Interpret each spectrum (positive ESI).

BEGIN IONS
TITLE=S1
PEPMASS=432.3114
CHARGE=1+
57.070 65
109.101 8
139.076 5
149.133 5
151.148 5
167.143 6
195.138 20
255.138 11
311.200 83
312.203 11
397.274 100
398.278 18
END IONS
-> Ion C26H42NO4+, likely [M+NH4]+ of C26H38O4; structure open. Retention time: 310 s.
Peak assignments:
- 57.070 = C4H9+
- 109.101 = C8H13+
- 139.076 = C8H11O2+
- 149.133 = C11H17+
- 151.148 = C11H19+
- 167.143 = C11H19O+
- 195.138 = C12H19O2+
- 397.274 = C26H37O3+

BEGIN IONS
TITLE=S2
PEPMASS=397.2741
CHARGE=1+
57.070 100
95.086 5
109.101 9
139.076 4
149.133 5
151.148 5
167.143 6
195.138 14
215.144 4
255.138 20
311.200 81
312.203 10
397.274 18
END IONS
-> Composition C26H37O3+; not identified further. Retention time: 311 s.
Peak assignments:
- 57.070 = C4H9+
- 95.086 = C7H11+
- 109.101 = C8H13+
- 139.076 = C8H11O2+
- 149.133 = C11H17+
- 151.148 = C11H19+
- 167.143 = C11H19O+
- 195.138 = C12H19O2+
- 215.144 = C15H19O+
- 255.138 = C17H19O2+
- 311.200 = C21H27O2+
- 397.274 = precursor

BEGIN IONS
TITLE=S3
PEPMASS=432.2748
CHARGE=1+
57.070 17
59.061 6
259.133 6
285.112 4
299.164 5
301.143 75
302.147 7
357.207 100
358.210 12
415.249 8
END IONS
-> Ion C25H38NO5+, likely [M+NH4]+ of C25H34O5; structure open. Class: Benzene and substituted derivatives. Retention time: 304 s.
Peak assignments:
- 57.070 = C4H9+
- 259.133 = C16H19O3+
- 299.164 = C19H23O3+
- 301.143 = C18H21O4+
- 357.207 = C22H29O4+
- 415.249 = C25H35O5+

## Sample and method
Source given for the study: environmental samples
Instrument: Q Exactive
Study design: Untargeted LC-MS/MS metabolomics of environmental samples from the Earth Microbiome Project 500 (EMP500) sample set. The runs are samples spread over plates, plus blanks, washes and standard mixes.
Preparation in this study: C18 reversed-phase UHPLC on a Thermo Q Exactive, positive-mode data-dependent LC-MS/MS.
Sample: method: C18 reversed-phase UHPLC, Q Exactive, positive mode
Study: EMP 500 Metabolomics
